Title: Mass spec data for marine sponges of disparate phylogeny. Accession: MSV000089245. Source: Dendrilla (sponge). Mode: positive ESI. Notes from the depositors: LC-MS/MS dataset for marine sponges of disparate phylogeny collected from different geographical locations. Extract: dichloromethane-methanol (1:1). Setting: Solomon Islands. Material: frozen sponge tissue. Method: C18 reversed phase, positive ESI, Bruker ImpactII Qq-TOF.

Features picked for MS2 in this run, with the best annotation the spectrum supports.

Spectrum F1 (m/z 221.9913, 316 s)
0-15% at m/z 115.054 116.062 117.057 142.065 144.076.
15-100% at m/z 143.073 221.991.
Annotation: Likely formula C10H8BrN ([M+H]+, ion C10H9BrN+). (p = 0.96).
Peaks:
115.054 C9H7+
142.065 C10H8N+ (loss of HBr)
143.073 C10H9N+•
221.991 C10H9BrN+ (precursor)

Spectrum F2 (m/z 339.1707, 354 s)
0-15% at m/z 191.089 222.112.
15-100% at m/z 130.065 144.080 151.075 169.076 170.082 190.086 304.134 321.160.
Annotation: Likely formula C20H22N2O3 ([M+H]+, ion C20H23N2O3+). (p = 0.99).
Peaks:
130.065 C9H8N+
144.080 C10H10N+
151.075 C9H11O2+
169.076 C11H9N2+
190.086 C11H12NO2+
222.112 C12H16NO3+
321.160 C20H21N2O2+ (loss of H2O)

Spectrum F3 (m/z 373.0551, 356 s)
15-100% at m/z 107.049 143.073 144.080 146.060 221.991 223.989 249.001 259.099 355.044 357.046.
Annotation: Likely formula C18H17BrN2O2 ([M+H]+, ion C18H18BrN2O2+). (p = 0.94).
Peaks:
107.049 C7H7O+
143.073 C10H9N+•
144.080 C10H10N+
146.060 C9H8NO+
221.991 C10H9BrN+
249.001 C11H10BrN2+
259.099 C18H13NO+•
355.044 C18H16BrN2O+ (loss of H2O)

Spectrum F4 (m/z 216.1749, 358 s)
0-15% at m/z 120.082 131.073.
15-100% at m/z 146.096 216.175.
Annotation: Composition C15H22N+; not identified further. (p = 0.97).
Peaks:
131.073 C9H9N+•
146.096 C10H12N+ (loss of C5H10)
216.175 C15H22N+ (precursor)

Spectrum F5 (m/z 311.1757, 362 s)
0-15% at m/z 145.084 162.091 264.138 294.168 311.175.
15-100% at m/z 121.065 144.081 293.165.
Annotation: Likely formula C19H22N2O2 ([M+H]+, ion C19H23N2O2+). Class: Indoles and derivatives. (p = 0.93).
Peaks:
121.065 C8H9O+
144.081 C10H10N+
162.091 C10H12NO+
264.138 C18H18NO+ (loss of CH5NO)
293.165 C19H21N2O+ (loss of H2O)
311.175 C19H23N2O2+ (precursor)
Possible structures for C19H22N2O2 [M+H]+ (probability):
COc1ccc(C(O)CNCCc2c[nH]c3ccccc23)cc1 (in silico), p=0.15
COc1ccc(CC2NCCC3(O)c4ccccc4NC23)cc1 (in silico), p=0.03
other, p=0.82

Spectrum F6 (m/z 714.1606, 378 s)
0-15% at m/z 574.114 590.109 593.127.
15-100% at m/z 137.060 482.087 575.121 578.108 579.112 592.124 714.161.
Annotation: Likely formula C40H27NO12 ([M+H]+, ion C40H28NO12+). Class: Naphthalenes. (p = 0.96).
Peaks:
137.060 C8H9O2+
482.087 C27H16NO8+
574.114 C33H20NO9+
575.121 C33H21NO9+•
578.108 C32H20NO10+
590.109 C33H20NO10+
592.124 C33H22NO10+
714.161 C40H28NO12+ (precursor)
Possible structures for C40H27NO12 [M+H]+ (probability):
O=C1C(c2ccc(O)c(O)c2)=c2c(c3c(n2CCc2ccc(O)c(O)c2)=C(c2ccc(O)c(O)c2)C(=O)c2cc(O)c(O)cc2-3)-c2cc(O)c(O)cc21, p=0.29
O=C1C(c2ccc(O)c(O)c2)=c2c(c3c(n2CCc2ccc(O)c(O)c2)=C(c2ccc(O)c(O)c2)C(=O)c2c-3ccc(O)c2O)-c2cc(O)c(O)cc21, p=0.08
other, p=0.63

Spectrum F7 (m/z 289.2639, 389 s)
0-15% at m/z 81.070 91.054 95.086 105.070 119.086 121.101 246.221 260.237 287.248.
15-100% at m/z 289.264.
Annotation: Likely formula C19H32N2 ([M+H]+, ion C19H33N2+). (p = 0.96).
Peaks:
81.070 C6H9+
91.054 C7H7+
95.086 C7H11+
105.070 C8H9+
119.086 C9H11+
121.101 C9H13+
246.221 C17H28N+ (loss of C2H5N)
260.237 C18H30N+ (loss of CH3N)
289.264 C19H33N2+ (precursor)

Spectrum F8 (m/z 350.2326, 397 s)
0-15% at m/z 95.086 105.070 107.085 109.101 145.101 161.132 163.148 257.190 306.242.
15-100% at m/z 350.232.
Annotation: Composition C20H32NO4+; not identified further. (p = 0.98).
Peaks:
95.086 C7H11+
105.070 C8H9+
107.085 C8H11+
109.101 C8H13+
145.101 C11H13+
161.132 C12H17+
163.148 C12H19+
257.190 C18H25O+ (loss of C2H7NO3)
306.242 C19H32NO2+ (loss of CO2)
350.232 C20H32NO4+ (precursor)

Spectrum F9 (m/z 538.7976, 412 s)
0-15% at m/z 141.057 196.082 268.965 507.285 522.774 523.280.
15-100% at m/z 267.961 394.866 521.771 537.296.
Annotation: Unassigned.

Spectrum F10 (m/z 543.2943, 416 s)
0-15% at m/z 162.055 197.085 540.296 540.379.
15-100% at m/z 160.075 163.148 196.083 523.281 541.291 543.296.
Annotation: No annotation.

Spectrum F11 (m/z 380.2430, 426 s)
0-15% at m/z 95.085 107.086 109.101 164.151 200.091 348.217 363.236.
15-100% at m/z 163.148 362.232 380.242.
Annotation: Tentative composition C21H34NO5+. (p = 0.78).
Peaks:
95.085 C7H11+
107.086 C8H11+
109.101 C8H13+
163.148 C12H19+
200.091 C9H14NO4+
348.217 C20H30NO4+ (loss of CH4O)
362.232 C21H32NO4+ (loss of H2O)
380.242 C21H34NO5+ (precursor)

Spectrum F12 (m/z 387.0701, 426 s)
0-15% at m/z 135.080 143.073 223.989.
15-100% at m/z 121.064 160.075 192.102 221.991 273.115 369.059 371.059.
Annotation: Likely formula C19H19BrN2O2 ([M+H]+, ion C19H20BrN2O2+). (p = 0.98).
Peaks:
121.064 C8H9O+
135.080 C9H11O+
143.073 C10H9N+•
160.075 C10H10NO+
192.102 C11H14NO2+
221.991 C10H9BrN+
273.115 C19H15NO+•
369.059 C19H18BrN2O+ (loss of H2O)

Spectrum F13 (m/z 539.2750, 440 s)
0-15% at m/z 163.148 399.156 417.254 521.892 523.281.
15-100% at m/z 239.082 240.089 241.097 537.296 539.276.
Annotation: No annotation.

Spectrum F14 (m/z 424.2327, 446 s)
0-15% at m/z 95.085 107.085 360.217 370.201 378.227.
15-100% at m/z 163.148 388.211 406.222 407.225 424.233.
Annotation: Likely formula C22H33NO7 ([M+H]+, ion C22H34NO7+). (p = 0.87).
Peaks:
95.085 C7H11+
107.085 C8H11+
163.148 C12H19+
360.217 C21H30NO4+ (loss of CH2O2 + H2O)
370.201 C22H28NO4+ (loss of 3 H2O)
378.227 C21H32NO5+ (loss of CH2O2)
388.211 C22H30NO5+ (loss of 2 H2O)
406.222 C22H32NO6+ (loss of H2O)
424.233 C22H34NO7+ (precursor)

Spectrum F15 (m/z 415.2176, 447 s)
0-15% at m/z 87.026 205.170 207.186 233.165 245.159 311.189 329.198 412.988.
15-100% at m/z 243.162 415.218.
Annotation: No confident match or formula.

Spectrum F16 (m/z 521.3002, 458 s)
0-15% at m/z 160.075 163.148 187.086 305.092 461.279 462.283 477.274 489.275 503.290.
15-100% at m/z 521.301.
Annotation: Formula C31H40N2O5 ([M+H]+), rings plus double bonds: 13. No structure assigned.
Peaks:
160.075 C10H10NO+
163.148 C12H19+
187.086 C11H11N2O+
305.092 C18H13N2O3+
461.279 C29H37N2O3+ (loss of C2H4O2)
477.274 C29H37N2O4+ (loss of C2H4O)
489.275 C30H37N2O4+ (loss of CH4O)
503.290 C31H39N2O4+ (loss of H2O)
521.301 C31H41N2O5+ (precursor)

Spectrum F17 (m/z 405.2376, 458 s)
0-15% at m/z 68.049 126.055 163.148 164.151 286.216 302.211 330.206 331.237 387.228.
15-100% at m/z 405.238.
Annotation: Likely formula C22H32N2O5 ([M+H]+, ion C22H33N2O5+). (p = 0.96).
Peaks:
68.049 C4H6N+
126.055 C6H8NO2+
163.148 C12H19+
286.216 C19H28NO+
302.211 C19H28NO2+
330.206 C20H28NO3+ (loss of C2H5NO2)
331.237 C20H31N2O2+ (loss of C2H2O3)
387.228 C22H31N2O4+ (loss of H2O)
405.238 C22H33N2O5+ (precursor)

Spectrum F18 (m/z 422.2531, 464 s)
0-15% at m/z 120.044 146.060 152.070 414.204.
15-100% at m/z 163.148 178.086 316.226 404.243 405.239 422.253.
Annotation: Tentative composition C23H36NO6+. (p = 0.87).
Peaks:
120.044 C7H6NO+
146.060 C9H8NO+
152.070 C8H10NO2+
163.148 C12H19+
178.086 C10H12NO2+
316.226 C20H30NO2+
404.243 C23H34NO5+ (loss of H2O)
422.253 C23H36NO6+ (precursor)

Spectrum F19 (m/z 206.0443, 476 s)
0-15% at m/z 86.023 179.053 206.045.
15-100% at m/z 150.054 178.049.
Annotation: Composition C10H8NO4+; not identified further. Class: Quinolines and derivatives. (p = 1.00).
Peaks:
86.023 C3H4NO2+
150.054 C8H8NO2+ (loss of C2O2)
178.049 C9H8NO3+ (loss of CO)
206.045 C10H8NO4+ (precursor)

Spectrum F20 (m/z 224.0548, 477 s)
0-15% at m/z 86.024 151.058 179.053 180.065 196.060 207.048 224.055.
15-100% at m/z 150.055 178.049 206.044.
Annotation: Composition C10H10NO5+; not identified further. (p = 1.00).
Peaks:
86.024 C3H4NO2+
150.055 C8H8NO2+ (loss of C2H2O3)
178.049 C9H8NO3+ (loss of CH2O2)
180.065 C9H10NO3+ (loss of CO2)
196.060 C9H10NO4+ (loss of CO)
206.044 C10H8NO4+ (loss of H2O)
224.055 C10H10NO5+ (precursor)

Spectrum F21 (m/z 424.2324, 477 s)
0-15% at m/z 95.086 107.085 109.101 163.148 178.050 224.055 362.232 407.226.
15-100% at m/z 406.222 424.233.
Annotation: Tentative composition C22H34NO7+. (p = 0.78).
Peaks:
95.086 C7H11+
107.085 C8H11+
109.101 C8H13+
163.148 C12H19+
178.050 C9H8NO3+
224.055 C10H10NO5+
362.232 C21H32NO4+ (loss of CH2O3)
406.222 C22H32NO6+ (loss of H2O)
424.233 C22H34NO7+ (precursor)

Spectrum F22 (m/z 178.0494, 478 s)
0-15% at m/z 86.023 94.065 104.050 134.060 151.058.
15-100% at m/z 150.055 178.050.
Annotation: Composition C9H8NO3+; not identified further. (p = 0.99).
Peaks:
86.023 C3H4NO2+ (loss of C6H4O)
94.065 C6H8N+ (loss of C3O3)
104.050 C7H6N+ (loss of C2H2O3)
134.060 C8H8NO+ (loss of CO2)
150.055 C8H8NO2+ (loss of CO)
178.050 C9H8NO3+ (precursor)

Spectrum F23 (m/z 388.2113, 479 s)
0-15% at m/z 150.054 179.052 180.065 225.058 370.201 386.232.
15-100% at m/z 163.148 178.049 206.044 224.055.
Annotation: Composition C22H30NO5+; not identified further. (p = 0.96).
Peaks:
150.054 C8H8NO2+
163.148 C12H19+
178.049 C9H8NO3+
180.065 C9H10NO3+
206.044 C10H8NO4+
224.055 C10H10NO5+
370.201 C22H28NO4+ (loss of H2O)

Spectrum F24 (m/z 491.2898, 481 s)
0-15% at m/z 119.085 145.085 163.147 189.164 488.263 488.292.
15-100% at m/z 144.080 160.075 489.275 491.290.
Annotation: Tentative composition C30H39N2O4+. (p = 0.65).
Peaks:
119.085 C9H11+
144.080 C10H10N+
160.075 C10H10NO+
163.147 C12H19+
189.164 C14H21+
491.290 C30H39N2O4+ (precursor)

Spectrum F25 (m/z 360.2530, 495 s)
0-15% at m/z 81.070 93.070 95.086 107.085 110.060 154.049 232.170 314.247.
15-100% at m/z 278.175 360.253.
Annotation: Likely formula C22H33NO3 ([M+H]+, ion C22H34NO3+). Class: Prenol lipids. (p = 0.88).
Peaks:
81.070 C6H9+
93.070 C7H9+
95.086 C7H11+
107.085 C8H11+
110.060 C6H8NO+
154.049 C7H8NO3+
232.170 C15H22NO+
278.175 C16H24NO3+ (loss of C6H10)
314.247 C21H32NO+ (loss of CH2O2)
360.253 C22H34NO3+ (precursor)
Possible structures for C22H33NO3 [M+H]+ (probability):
CC(C)=CCCC(C)=CCCC(C)=CCCC1=CC(=O)N(CC(=O)O)C1 (in silico), p=0.12
CC(C)=CCCC(C)=CCCC(C)=CCCC1=CCN(CC(=O)O)C1=O (in silico), p=0.09
CC1(C)CCCC2(C)C1CCC1(C)C3=C(CCC12)CN(CC(=O)O)C3=O, p=0.04
other, p=0.75

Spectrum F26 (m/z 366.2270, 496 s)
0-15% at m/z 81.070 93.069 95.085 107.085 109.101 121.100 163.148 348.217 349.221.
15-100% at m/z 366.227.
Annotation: Tentative composition C20H32NO5+. (p = 0.81).
Peaks:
81.070 C6H9+
93.069 C7H9+
95.085 C7H11+
107.085 C8H11+
109.101 C8H13+
121.100 C9H13+
163.148 C12H19+
348.217 C20H30NO4+ (loss of H2O)
366.227 C20H32NO5+ (precursor)

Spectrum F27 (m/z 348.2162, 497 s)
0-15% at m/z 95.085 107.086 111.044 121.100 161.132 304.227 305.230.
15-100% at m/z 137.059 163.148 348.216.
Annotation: Composition C20H30NO4+; not identified further. (p = 1.00).
Peaks:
95.085 C7H11+
107.086 C8H11+
111.044 C6H7O2+
121.100 C9H13+
137.059 C8H9O2+
161.132 C12H17+
163.148 C12H19+
304.227 C19H30NO2+ (loss of CO2)
348.216 C20H30NO4+ (precursor)

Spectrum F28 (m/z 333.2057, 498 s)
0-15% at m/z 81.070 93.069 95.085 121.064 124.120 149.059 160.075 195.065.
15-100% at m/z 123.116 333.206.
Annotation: Likely formula C20H28O4 ([M+H]+, ion C20H29O4+). (p = 0.92).
Peaks:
81.070 C6H9+
93.069 C7H9+
95.085 C7H11+
121.064 C8H9O+
123.116 C9H15+
149.059 C9H9O2+
195.065 C10H11O4+
333.206 C20H29O4+ (precursor)

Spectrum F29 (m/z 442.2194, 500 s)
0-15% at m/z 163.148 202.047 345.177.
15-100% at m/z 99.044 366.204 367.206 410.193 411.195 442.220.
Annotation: Likely formula C23H33NO6 ([M+Na]+, ion C23H33NNaO6+). (p = 0.91).
Peaks:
99.044 C5H7O2+
163.148 C12H19+
202.047 C9H9NNaO3+
410.193 C22H29NNaO5+ (loss of CH4O)
442.220 C23H33NNaO6+ (precursor)

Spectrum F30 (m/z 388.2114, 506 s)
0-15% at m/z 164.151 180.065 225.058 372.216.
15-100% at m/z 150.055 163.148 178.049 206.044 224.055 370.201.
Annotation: Composition C22H30NO5+; not identified further. (p = 0.96).
Peaks:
150.055 C8H8NO2+
163.148 C12H19+
178.049 C9H8NO3+
180.065 C9H10NO3+
206.044 C10H8NO4+
224.055 C10H10NO5+
370.201 C22H28NO4+ (loss of H2O)

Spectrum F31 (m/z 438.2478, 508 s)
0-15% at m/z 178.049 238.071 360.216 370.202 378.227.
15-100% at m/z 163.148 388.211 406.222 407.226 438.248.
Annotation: Likely formula C23H35NO7 ([M+H]+, ion C23H36NO7+). (p = 0.85).
Peaks:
163.148 C12H19+
178.049 C9H8NO3+
238.071 C11H12NO5+
360.216 C21H30NO4+ (loss of C2H6O3)
370.202 C22H28NO4+ (loss of CH8O3)
378.227 C21H32NO5+ (loss of C2H4O2)
388.211 C22H30NO5+ (loss of CH6O2)
406.222 C22H32NO6+ (loss of CH4O)
438.248 C23H36NO7+ (precursor)

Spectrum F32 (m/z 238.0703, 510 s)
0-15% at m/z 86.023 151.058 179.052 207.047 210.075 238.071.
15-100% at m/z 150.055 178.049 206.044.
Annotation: Composition C11H12NO5+; not identified further. (p = 0.95).
Peaks:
86.023 C3H4NO2+
150.055 C8H8NO2+ (loss of C3H4O3)
178.049 C9H8NO3+ (loss of C2H4O2)
206.044 C10H8NO4+ (loss of CH4O)
210.075 C10H12NO4+ (loss of CO)
238.071 C11H12NO5+ (precursor)

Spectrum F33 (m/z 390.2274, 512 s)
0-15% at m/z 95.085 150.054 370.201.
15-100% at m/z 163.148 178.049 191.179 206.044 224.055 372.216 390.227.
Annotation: Level 4: C22H32NO5+.
Peaks:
95.085 C7H11+
150.054 C8H8NO2+
163.148 C12H19+
178.049 C9H8NO3+
191.179 C14H23+
206.044 C10H8NO4+
224.055 C10H10NO5+
372.216 C22H30NO4+ (loss of H2O)
390.227 C22H32NO5+ (precursor)

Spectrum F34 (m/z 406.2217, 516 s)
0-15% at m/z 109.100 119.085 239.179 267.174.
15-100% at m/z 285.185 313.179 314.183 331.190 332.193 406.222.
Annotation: Composition C22H32NO6+; not identified further. (p = 0.99).
Peaks:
109.100 C8H13+
119.085 C9H11+
239.179 C18H23+
267.174 C19H23O+
285.185 C19H25O2+
313.179 C20H25O3+ (loss of C2H7NO3)
331.190 C20H27O4+ (loss of C2H5NO2)
406.222 C22H32NO6+ (precursor)

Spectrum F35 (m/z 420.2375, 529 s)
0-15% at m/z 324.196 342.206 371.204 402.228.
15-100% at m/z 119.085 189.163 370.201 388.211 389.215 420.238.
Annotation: Likely formula C23H33NO6 ([M+H]+, ion C23H34NO6+). (p = 0.98).
Peaks:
119.085 C9H11+
189.163 C14H21+
324.196 C21H26NO2+ (loss of C2H8O4)
342.206 C21H28NO3+ (loss of C2H6O3)
370.201 C22H28NO4+ (loss of CH6O2)
388.211 C22H30NO5+ (loss of CH4O)
402.228 C23H32NO5+ (loss of H2O)
420.238 C23H34NO6+ (precursor)

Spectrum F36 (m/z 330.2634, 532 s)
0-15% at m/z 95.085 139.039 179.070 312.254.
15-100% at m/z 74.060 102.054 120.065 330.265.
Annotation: Likely formula C18H35NO4 ([M+H]+, ion C18H36NO4+). Class: Carboxylic acids and derivatives. (p = 0.97).
Peaks:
74.060 C3H8NO+
95.085 C7H11+
102.054 C4H8NO2+
120.065 C4H10NO3+
139.039 C7H7O3+
312.254 C18H34NO3+ (loss of H2O)
330.265 C18H36NO4+ (precursor)
Possible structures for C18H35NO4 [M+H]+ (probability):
Thr-C14:0, CCCCCCCCCCCCCC(=O)NC(C(=O)O)C(C)O, p=0.19
other, p=0.81

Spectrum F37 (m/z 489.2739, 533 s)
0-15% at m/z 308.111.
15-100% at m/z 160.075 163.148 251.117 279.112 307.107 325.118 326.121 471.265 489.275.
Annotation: Tentative composition C30H37N2O4+. (p = 0.78).
Peaks:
160.075 C10H10NO+
163.148 C12H19+
251.117 C16H15N2O+
279.112 C17H15N2O2+
307.107 C18H15N2O3+
325.118 C18H17N2O4+
471.265 C30H35N2O3+ (loss of H2O)
489.275 C30H37N2O4+ (precursor)

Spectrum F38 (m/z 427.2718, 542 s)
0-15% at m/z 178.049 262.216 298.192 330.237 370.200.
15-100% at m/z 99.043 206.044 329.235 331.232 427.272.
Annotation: Unassigned.
